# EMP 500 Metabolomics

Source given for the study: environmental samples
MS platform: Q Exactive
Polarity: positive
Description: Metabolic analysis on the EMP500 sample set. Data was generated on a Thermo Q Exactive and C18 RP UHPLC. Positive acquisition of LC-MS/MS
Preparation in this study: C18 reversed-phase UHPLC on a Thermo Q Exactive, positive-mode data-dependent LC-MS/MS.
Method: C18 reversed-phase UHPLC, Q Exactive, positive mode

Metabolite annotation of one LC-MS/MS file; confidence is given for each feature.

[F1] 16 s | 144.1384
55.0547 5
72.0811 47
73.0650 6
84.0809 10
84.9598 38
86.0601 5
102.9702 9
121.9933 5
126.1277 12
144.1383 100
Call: The ion is C8H18NO+. Confidence 0.99.
Peaks:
- m/z 55.0547 C4H7+ loss of C4H11NO
- m/z 72.0811 C4H10N+ loss of C4H8O
- m/z 73.0650 C4H9O+ loss of C4H9N
- m/z 84.0809 C5H10N+ loss of C3H8O
- m/z 86.0601 C4H8NO+ loss of C4H10
- m/z 126.1277 C8H16N+ loss of H2O
- m/z 144.1383 C8H18NO+ (precursor)

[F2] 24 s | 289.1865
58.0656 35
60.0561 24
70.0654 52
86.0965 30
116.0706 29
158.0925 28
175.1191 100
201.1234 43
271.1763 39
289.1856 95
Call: C12H25N4O4+; most likely C12H24N4O4 as [M+H]+. No structure assigned. Likely class: Carboxylic acids and derivatives. Confidence 0.98.
Peaks:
- m/z 58.0656 C3H8N+
- m/z 70.0654 C4H8N+
- m/z 86.0965 C5H12N+
- m/z 116.0706 C5H10NO2+
- m/z 158.0925 C6H12N3O2+
- m/z 175.1191 C6H15N4O2+
- m/z 201.1234 C9H17N2O3+ loss of C3H8N2O
- m/z 271.1763 C12H23N4O3+ loss of H2O
- m/z 289.1856 C12H25N4O4+ (precursor)

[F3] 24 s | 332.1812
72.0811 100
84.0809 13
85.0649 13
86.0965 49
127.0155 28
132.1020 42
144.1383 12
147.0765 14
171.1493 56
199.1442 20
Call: C14H26N3O6+; most likely C14H25N3O6 as [M+H]+. No structure assigned. Confidence 0.95.
Possible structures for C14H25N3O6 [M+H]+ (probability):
- Val-Val-Asp, CC(C)C(N)C(=O)NC(C(=O)NC(CC(=O)O)C(=O)O)C(C)C, p=16%
- not listed, p=84%
Peaks:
- m/z 72.0811 C4H10N+
- m/z 84.0809 C5H10N+
- m/z 85.0649 C5H9O+
- m/z 86.0965 C5H12N+
- m/z 132.1020 C6H14NO2+
- m/z 144.1383 C8H18NO+
- m/z 147.0765 C5H11N2O3+
- m/z 171.1493 C9H19N2O+
- m/z 199.1442 C10H19N2O2+

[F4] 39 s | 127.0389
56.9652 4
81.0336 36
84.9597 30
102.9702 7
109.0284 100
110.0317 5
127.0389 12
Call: The ion is C6H7O3+. Confidence 1.00.
Peaks:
- m/z 81.0336 C5H5O+ loss of CH2O2
- m/z 109.0284 C6H5O2+ loss of H2O
- m/z 127.0389 C6H7O3+ (precursor)

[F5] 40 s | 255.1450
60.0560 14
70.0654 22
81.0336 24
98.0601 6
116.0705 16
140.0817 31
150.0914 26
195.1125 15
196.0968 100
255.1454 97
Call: C11H19N4O3+; most likely C11H18N4O3 as [M+H]+. No structure assigned. Likely class: Carboxylic acids and derivatives. Confidence 0.96.
Peaks:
- m/z 70.0654 C4H8N+
- m/z 81.0336 C5H5O+
- m/z 98.0601 C5H8NO+
- m/z 116.0705 C5H10NO2+
- m/z 140.0817 C6H10N3O+
- m/z 150.0914 C9H12NO+
- m/z 195.1125 C10H15N2O2+ loss of CH4N2O
- m/z 196.0968 C10H14NO3+ loss of CH5N3
- m/z 255.1454 C11H19N4O3+ (precursor)

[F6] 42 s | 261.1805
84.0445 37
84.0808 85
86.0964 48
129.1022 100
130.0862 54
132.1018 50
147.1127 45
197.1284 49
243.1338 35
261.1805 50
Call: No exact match. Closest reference: isoleucyl-lysine, CCC(C)C(N)C(=O)NC(CCCCN)C(=O)O ([M+H]+ 260.1969), shifted by +0.9840 (+O -HN). (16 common, 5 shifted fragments) Likely C12H24N2O4, observed as [M+H]+. Most simply NH replaced by O (such as amide to acid), position undetermined. The link is tentative.
Peaks:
- m/z 84.0445 C4H6NO+
- m/z 84.0808 C5H10N+
- m/z 86.0964 C5H12N+
- m/z 129.1022 C6H13N2O+
- m/z 130.0862 C6H12NO2+
- m/z 132.1018 C6H14NO2+
- m/z 147.1127 C6H15N2O2+
- m/z 197.1284 C10H17N2O2+ loss of C2H8O2
- m/z 261.1805 C12H25N2O4+ (precursor)

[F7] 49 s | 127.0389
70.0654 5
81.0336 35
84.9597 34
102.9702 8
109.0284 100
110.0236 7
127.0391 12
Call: The ion is C6H7O3+. Confidence 1.00.
Peaks:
- m/z 81.0336 C5H5O+ loss of CH2O2
- m/z 109.0284 C6H5O2+ loss of H2O
- m/z 127.0391 C6H7O3+ (precursor)

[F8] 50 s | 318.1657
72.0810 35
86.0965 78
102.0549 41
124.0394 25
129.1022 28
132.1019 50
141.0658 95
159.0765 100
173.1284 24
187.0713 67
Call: C13H24N3O6+; most likely C13H23N3O6 as [M+H]+. No structure assigned. Confidence 0.97.
Peaks:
- m/z 72.0810 C4H10N+
- m/z 86.0965 C5H12N+
- m/z 102.0549 C4H8NO2+
- m/z 124.0394 C6H6NO2+
- m/z 129.1022 C6H13N2O+
- m/z 132.1019 C6H14NO2+
- m/z 141.0658 C6H9N2O2+
- m/z 159.0765 C6H11N2O3+
- m/z 173.1284 C8H17N2O2+
- m/z 187.0713 C7H11N2O4+
